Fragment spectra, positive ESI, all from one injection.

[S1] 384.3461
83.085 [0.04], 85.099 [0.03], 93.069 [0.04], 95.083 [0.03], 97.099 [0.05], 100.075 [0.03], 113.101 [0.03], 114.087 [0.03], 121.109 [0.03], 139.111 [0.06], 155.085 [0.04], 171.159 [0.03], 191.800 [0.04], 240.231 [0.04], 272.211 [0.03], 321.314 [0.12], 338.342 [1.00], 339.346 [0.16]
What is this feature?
Likely formula C23H45NO3 ([M+H]+, ion C23H46NO3+). Estimated probability 0.99. It comes off at 461 s.
Candidates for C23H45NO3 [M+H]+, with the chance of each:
23-amino-23-oxotricosanoic acid, NC(=O)CCCCCCCCCCCCCCCCCCCCCC(=O)O, p=7%
2-amino-8-oxotricosanoic acid, CCCCCCCCCCCCCCCC(=O)CCCCCC(N)C(=O)O, p=7%
other, p=86%
Assigned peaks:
m/z 139.111 C9H15O+
m/z 321.314 C22H41O+ (CH5NO2 lost)
m/z 338.342 C22H44NO+ (CH2O2 lost)

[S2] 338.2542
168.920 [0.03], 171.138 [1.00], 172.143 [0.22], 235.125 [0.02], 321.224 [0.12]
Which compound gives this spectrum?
The ion is C16H36NO6+. Another ion of the same compound would help confirm this. Estimated probability 0.97. It comes off at 289 s.
Assigned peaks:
m/z 171.138 C10H19O2+

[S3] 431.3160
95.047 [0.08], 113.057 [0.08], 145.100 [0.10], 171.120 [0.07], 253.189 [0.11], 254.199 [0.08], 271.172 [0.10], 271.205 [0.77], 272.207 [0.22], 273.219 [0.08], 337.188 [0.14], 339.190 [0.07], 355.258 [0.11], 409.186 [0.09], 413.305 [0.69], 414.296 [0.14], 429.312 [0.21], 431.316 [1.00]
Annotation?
The ion is C27H43O4+. Estimated probability 0.99. It comes off at 388 s.
Assigned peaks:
m/z 145.100 C11H13+
m/z 271.205 C19H27O+
m/z 273.219 C19H29O+
m/z 413.305 C27H41O3+ (H2O lost)

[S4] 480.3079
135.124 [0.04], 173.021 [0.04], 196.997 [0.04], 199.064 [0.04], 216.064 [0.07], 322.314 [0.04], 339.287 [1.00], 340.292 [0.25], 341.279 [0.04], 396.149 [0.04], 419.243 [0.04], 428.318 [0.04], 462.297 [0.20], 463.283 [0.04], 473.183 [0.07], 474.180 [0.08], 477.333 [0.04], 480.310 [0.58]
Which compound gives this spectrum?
LPE 18:1, C23H46NO7P, [M+H]+; lysophosphatidylethanolamine by its class-specific fragments. Double-bond position and branching are not determined. It comes off at 355 s.
Assigned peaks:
m/z 216.064 C5H15NO6P+
m/z 339.287 C21H39O3+
m/z 462.297 C23H45NO6P+ (H2O lost)
m/z 480.310 precursor

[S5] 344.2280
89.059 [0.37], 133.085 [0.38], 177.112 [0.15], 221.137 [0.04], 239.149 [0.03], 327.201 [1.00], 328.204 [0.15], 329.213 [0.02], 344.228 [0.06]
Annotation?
[M+NH4]+ of C14H30O8: heptaethylene glycol, OCCOCCOCCOCCOCCOCCOCCO. Estimated probability 0.97. It comes off at 139 s.
Candidates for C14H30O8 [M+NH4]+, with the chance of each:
heptaethylene glycol, OCCOCCOCCOCCOCCOCCOCCO, p=97%
other, p=3%
Assigned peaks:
m/z 89.059 C4H9O2+ from *CCOCCO
m/z 133.085 C6H13O3+ from *CCOCCOCCO
m/z 177.112 C8H17O4+ from *CCOCCOCCOCCO
m/z 327.201 C14H31O8+ (NH3 lost)
m/z 344.228 precursor

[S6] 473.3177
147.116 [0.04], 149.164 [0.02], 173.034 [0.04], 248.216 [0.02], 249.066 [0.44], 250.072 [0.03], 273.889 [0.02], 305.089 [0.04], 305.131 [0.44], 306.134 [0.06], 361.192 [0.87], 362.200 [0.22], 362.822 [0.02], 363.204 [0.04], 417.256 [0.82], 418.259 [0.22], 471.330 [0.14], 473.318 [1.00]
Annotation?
Likely formula C29H45O3P ([M+H]+, ion C29H46O3P+). Estimated probability 0.92. It comes off at 501 s.
Candidates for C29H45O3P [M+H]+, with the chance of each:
CC(C)(C)c1ccc(OP(C)(=O)Oc2ccc(C(C)(C)C)cc2C(C)(C)C)c(C(C)(C)C)c1, p=25%
bis(2,4-ditert-butylphenyl) methyl phosphite, COP(Oc1ccc(C(C)(C)C)cc1C(C)(C)C)Oc1ccc(C(C)(C)C)cc1C(C)(C)C, p=14%
Cc1cc(C(C)(C)C)c(OP(O)Oc2ccc(C(C)(C)C)cc2C(C)(C)C)c(C(C)(C)C)c1, p=11%
other, p=50%
Assigned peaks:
m/z 147.116 C11H15+
m/z 249.066 C13H14O3P+
m/z 305.131 C17H22O3P+
m/z 361.192 C21H30O3P+
m/z 362.200 C21H31O3P+•
m/z 417.256 C25H38O3P+ (C4H8 lost)
m/z 473.318 precursor

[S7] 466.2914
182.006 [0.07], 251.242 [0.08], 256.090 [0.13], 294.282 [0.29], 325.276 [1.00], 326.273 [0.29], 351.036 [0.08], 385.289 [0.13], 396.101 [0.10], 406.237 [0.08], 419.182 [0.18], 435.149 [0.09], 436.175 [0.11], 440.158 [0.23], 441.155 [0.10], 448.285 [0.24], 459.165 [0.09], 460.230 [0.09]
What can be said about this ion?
Level 3: LPE 17:1 | C22H44NO7P | [M+H]+. The chain is known only by its carbons and double bonds. It comes off at 342 s.
Assigned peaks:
m/z 406.237 C19H37NO6P+ (C3H8O lost)

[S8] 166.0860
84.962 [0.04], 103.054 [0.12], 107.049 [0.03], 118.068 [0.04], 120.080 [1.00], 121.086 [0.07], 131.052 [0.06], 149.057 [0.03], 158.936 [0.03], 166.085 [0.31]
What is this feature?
The ion is C9H12NO2+. Estimated probability 1.00. It comes off at 41 s.
Assigned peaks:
m/z 103.054 C8H7+ (CH5NO2 lost)
m/z 120.080 C8H10N+ (CH2O2 lost)
m/z 166.085 precursor

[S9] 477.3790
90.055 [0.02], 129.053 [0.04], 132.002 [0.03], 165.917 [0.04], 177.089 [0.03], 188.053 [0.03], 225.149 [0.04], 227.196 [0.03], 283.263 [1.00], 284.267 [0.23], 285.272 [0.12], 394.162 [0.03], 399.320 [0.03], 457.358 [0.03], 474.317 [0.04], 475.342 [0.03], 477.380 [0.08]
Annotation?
The ion is C26H53O7+. Another ion of the same compound would help confirm this. Estimated probability 0.92. It comes off at 453 s.
Assigned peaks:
m/z 283.263 C18H35O2+
m/z 477.380 precursor

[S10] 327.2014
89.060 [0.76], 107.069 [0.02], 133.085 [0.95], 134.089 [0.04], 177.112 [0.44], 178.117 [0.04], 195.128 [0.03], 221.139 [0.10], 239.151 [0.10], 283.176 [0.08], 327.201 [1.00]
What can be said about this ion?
The ion is C14H31O8+. Class: Organooxygen compounds. Estimated probability 1.00. It comes off at 140 s.
Assigned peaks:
m/z 89.060 C4H9O2+
m/z 133.085 C6H13O3+
m/z 177.112 C8H17O4+
m/z 221.139 C10H21O5+
m/z 283.176 C12H27O7+ (C2H4O lost)
m/z 327.201 precursor

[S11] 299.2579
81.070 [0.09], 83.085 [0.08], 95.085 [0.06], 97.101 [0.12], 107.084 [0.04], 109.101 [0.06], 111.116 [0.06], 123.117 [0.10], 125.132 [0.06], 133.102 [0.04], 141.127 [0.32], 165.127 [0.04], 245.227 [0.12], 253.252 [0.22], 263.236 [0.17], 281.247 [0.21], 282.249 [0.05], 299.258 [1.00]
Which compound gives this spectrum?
Likely formula C18H34O3 ([M+H]+, ion C18H35O3+). Class: Fatty Acyls. Estimated probability 0.89. It comes off at 397 s.
Candidates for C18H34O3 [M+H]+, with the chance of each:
10-Oxooctadecanoic acid, CCCCCCCCC(=O)CCCCCCCCC(=O)O, p=26%
FA 18:1+1O, CCCCCCCCC1OC1CCCCCCCC(=O)O, p=5%
other, p=69%
Assigned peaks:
m/z 81.070 C6H9+
m/z 83.085 C6H11+
m/z 95.085 C7H11+
m/z 97.101 C7H13+
m/z 107.084 C8H11+
m/z 109.101 C8H13+
m/z 111.116 C8H15+
m/z 123.117 C9H15+
m/z 125.132 C9H17+
m/z 133.102 C10H13+
m/z 141.127 C9H17O+
m/z 245.227 C18H29+ (3 H2O lost)
m/z 253.252 C17H33O+ (CH2O2 lost)
m/z 263.236 C18H31O+ (2 H2O lost)
m/z 281.247 C18H33O2+ (H2O lost)
m/z 299.258 precursor

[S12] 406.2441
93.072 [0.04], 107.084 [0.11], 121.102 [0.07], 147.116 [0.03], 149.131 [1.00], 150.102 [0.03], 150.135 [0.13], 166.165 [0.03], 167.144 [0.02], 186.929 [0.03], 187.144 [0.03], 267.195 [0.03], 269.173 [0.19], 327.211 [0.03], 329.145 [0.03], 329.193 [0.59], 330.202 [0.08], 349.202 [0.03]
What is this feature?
Likely formula C19H32O8 ([M+NH4]+, ion C19H36NO8+). Estimated probability 0.96. It comes off at 314 s.
Assigned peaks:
m/z 107.084 C8H11+
m/z 121.102 C9H13+
m/z 149.131 C11H17+
m/z 269.173 C15H25O4+

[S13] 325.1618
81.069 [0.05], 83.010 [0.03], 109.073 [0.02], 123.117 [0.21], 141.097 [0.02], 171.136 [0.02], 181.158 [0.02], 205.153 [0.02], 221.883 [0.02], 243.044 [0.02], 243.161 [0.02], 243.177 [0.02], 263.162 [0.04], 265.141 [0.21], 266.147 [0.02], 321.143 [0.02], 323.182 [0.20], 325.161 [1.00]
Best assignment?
Likely formula C15H26O6 ([M+Na]+, ion C15H26NaO6+). Estimated probability 0.95. It comes off at 299 s.
Candidates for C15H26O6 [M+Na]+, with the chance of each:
2,2-bis(acetyloxymethyl)heptyl acetate, CCCCCC(COC(C)=O)(COC(C)=O)COC(C)=O, p=8%
(3,6-diacetyloxy-2,4-dimethylheptyl) acetate, CC(=O)OCC(C)C(OC(C)=O)C(C)CC(C)OC(C)=O, p=8%
other, p=84%
Assigned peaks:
m/z 81.069 C6H9+
m/z 83.010 C2H4NaO2+
m/z 123.117 C9H15+
m/z 181.158 C12H21O+
m/z 263.162 C14H24NaO3+ (CH2O3 lost)
m/z 265.141 C13H22NaO4+ (C2H4O2 lost)
m/z 325.161 precursor

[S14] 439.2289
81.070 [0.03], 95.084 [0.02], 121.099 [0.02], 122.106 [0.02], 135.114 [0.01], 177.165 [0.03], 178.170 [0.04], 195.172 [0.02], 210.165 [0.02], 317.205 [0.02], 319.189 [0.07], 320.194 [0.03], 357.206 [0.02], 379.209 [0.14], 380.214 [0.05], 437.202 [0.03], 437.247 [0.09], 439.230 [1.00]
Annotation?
Likely formula C21H36O8 ([M+Na]+, ion C21H36NaO8+). Class: Carboxylic acids and derivatives. Estimated probability 0.94. It comes off at 342 s.
Assigned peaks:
m/z 81.070 C6H9+
m/z 195.172 C11H24NaO+
m/z 379.209 C19H32NaO6+ (C2H4O2 lost)
m/z 439.230 precursor

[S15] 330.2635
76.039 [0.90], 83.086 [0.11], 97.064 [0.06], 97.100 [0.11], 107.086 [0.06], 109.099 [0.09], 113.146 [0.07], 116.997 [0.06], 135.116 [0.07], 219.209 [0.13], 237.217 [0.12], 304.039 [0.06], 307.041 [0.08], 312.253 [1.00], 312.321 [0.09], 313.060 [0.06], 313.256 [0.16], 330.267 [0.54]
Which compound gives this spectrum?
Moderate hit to 3-hydroxyhexadecanoyl glycine, CCCCCCCCCCCCCC(O)CC(=O)NCC(=O)O; C18H35NO4 as [M+H]+. The formula is firmer than the structure. Branching and double-bond position are not determined by this spectrum. It comes off at 362 s.
Assigned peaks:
m/z 76.039 C2H6NO2+
m/z 83.086 C6H11+
m/z 97.064 C6H9O+
m/z 97.100 C7H13+
m/z 107.086 C8H11+
m/z 135.116 C10H15+
m/z 219.209 C16H27+
m/z 312.253 C18H34NO3+ (H2O lost)

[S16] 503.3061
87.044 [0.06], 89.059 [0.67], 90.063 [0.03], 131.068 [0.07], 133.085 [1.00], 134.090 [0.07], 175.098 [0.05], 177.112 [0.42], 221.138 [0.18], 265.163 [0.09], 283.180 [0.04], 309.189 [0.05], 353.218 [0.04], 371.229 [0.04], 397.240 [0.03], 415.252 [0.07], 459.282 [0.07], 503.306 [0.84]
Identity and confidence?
Putatively undecaethylene glycol (C22H46O12, [M+H]+): OCCOCCOCCOCCOCCOCCOCCOCCOCCOCCOCCO. Compound class: Organic oxygen compounds / Organooxygen compounds. It comes off at 169 s.
Assigned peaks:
m/z 87.044 C4H7O2+
m/z 89.059 C4H9O2+ from *CCOCCO
m/z 133.085 C6H13O3+ from *CCOCCOCCO
m/z 177.112 C8H17O4+ from *CCOCCOCCOCCO
m/z 221.138 C10H21O5+ from *CCOCCOCCOCCOCCO
m/z 265.163 C12H25O6+ from *CCOCCOCCOCCOCCOCCO
m/z 459.282 C20H43O11+ (C2H4O lost)
m/z 503.306 precursor

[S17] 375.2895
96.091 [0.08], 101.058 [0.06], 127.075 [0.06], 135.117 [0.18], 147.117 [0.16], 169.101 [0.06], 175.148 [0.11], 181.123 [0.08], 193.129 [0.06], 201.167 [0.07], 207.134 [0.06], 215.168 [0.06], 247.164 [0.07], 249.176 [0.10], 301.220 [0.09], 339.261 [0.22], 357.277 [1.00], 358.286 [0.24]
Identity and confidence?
The ion is C24H39O3+. Class: Steroids and steroid derivatives. Estimated probability 1.00. It comes off at 382 s.
Assigned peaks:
m/z 127.075 C7H11O2+
m/z 135.117 C10H15+
m/z 147.117 C11H15+
m/z 169.101 C13H13+
m/z 175.148 C13H19+
m/z 357.277 C24H37O2+ (H2O lost)
m/z 358.286 C24H38O2+•

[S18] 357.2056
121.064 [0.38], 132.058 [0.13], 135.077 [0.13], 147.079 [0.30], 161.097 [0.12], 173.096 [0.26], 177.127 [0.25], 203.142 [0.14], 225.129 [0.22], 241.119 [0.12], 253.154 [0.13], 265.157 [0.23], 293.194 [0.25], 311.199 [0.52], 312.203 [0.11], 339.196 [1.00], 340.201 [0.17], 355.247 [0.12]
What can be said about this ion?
Likely formula C22H28O4 ([M+H]+, ion C22H29O4+). Class: Steroids and steroid derivatives. Estimated probability 0.93. It comes off at 246 s.
Candidates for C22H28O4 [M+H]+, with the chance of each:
CC(C(=O)O)C1CCC2C3CCC4=CC(=O)C=CC4(C)C3C(=O)CC12C, p=8%
CC1CC2C3CCC4=CC(=O)C=CC4(C)C3CCC2(C)C1C(=O)C(=O)O, p=5%
CC(C(=O)O)C1CCC2C3CCC4=CC(=O)C=CC4(C)C3CC(=O)C12C (in silico), p=5%
CC1CC2C3CCC4=CC(=O)C=CC4(C)C34OC4CC2(C)C1C(=O)CO, p=4%
other, p=78%
Assigned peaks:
m/z 121.064 C8H9O+
m/z 147.079 C10H11O+
m/z 173.096 C12H13O+
m/z 177.127 C12H17O+
m/z 203.142 C14H19O+
m/z 265.157 C19H21O+ (C3H8O3 lost)
m/z 311.199 C21H27O2+ (CH2O2 lost)
m/z 339.196 C22H27O3+ (H2O lost)

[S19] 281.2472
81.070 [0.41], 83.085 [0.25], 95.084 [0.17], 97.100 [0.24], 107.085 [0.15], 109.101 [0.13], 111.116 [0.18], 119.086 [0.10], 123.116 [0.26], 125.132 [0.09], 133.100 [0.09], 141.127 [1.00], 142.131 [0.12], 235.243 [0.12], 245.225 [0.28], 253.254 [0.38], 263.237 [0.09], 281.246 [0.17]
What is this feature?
The ion is C18H33O2+. Estimated probability 1.00. It comes off at 396 s.
Assigned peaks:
m/z 81.070 C6H9+
m/z 83.085 C6H11+
m/z 95.084 C7H11+
m/z 97.100 C7H13+
m/z 107.085 C8H11+
m/z 109.101 C8H13+
m/z 111.116 C8H15+
m/z 123.116 C9H15+
m/z 125.132 C9H17+
m/z 133.100 C10H13+
m/z 141.127 C9H17O+
m/z 235.243 C17H31+ (CH2O2 lost)
m/z 245.225 C18H29+ (2 H2O lost)
m/z 263.237 C18H31O+ (H2O lost)
m/z 281.246 precursor

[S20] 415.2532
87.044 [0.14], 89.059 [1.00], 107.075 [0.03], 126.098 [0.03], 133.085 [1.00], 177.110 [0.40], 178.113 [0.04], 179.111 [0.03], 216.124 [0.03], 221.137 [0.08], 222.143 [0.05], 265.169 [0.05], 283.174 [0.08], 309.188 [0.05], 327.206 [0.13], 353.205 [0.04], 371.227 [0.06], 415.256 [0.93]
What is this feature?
[M+H]+, C18H38O10, OCCOCCOCCOCCOCCOCCOCCOCCOCCO, Nonaethylene glycol [level 2]. It comes off at 157 s.
Assigned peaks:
m/z 87.044 C4H7O2+
m/z 89.059 C4H9O2+ from *CCOCCO
m/z 133.085 C6H13O3+ from *CCOCCOCCO
m/z 221.137 C10H21O5+ from *CCOCCOCCOCCOCCO
m/z 283.174 C12H27O7+ from *OCCOCCOCCOCCOCCOCCO
m/z 309.188 C14H29O7+ from *CCOCCOCCOCCOCCOCCOCCO
m/z 371.227 C16H35O9+ (C2H4O lost)
m/z 415.256 precursor

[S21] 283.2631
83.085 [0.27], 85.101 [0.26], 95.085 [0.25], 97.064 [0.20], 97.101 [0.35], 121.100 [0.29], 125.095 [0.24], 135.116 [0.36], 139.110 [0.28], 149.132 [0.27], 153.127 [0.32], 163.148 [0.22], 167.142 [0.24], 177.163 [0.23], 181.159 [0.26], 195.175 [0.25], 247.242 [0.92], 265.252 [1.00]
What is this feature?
The ion is C18H35O2+. Estimated probability 1.00. It comes off at 386 s.
Assigned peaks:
m/z 83.085 C6H11+
m/z 85.101 C6H13+
m/z 95.085 C7H11+
m/z 97.064 C6H9O+
m/z 97.101 C7H13+
m/z 121.100 C9H13+
m/z 125.095 C8H13O+
m/z 135.116 C10H15+
m/z 139.110 C9H15O+
m/z 149.132 C11H17+
m/z 153.127 C10H17O+
m/z 167.142 C11H19O+
m/z 181.159 C12H21O+
m/z 195.175 C13H23O+ (C5H12O lost)
m/z 247.242 C18H31+ (2 H2O lost)
m/z 265.252 C18H33O+ (H2O lost)

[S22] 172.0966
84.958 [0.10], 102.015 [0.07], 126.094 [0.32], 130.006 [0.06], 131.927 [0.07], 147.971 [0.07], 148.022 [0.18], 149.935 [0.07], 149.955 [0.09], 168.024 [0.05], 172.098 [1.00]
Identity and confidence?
No annotation. It comes off at 132 s.

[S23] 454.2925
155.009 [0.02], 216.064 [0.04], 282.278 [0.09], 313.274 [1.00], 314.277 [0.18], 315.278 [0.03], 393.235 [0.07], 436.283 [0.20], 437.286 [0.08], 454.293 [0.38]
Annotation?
Lipid: LPE 16:0 (C21H44NO7P, [M+H]+). Branching and the place of the chain on the backbone are not determined. It comes off at 348 s.
Assigned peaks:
m/z 216.064 C5H15NO6P+
m/z 282.278 C18H36NO+
m/z 313.274 C19H37O3+
m/z 436.283 C21H43NO6P+ (H2O lost)
m/z 454.293 precursor

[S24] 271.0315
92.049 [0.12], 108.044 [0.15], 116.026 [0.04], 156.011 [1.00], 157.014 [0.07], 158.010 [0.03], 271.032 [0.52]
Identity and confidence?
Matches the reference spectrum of sulfamethizole. Formula C9H10N4O2S2, ion [M+H]+, structure Cc1nnc(NS(=O)(=O)c2ccc(N)cc2)s1. No standard was run, so an isomer is possible. Belongs to Benzene and substituted derivatives. It comes off at 149 s.
Assigned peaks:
m/z 92.049 C6H6N+ from *c1ccc(N)cc1
m/z 108.044 C6H6NO+
m/z 156.011 C6H6NO2S+ from *S(=O)(=O)c1ccc(N)cc1
m/z 158.010 C6H8NS2+
m/z 271.032 precursor

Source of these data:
Organism: Homo sapiens
Instrument: maXis
Study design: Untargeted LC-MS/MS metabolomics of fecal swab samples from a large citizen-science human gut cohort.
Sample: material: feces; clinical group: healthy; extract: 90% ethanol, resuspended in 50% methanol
Project: AmericanGut3K dataset
Keywords: Fecal
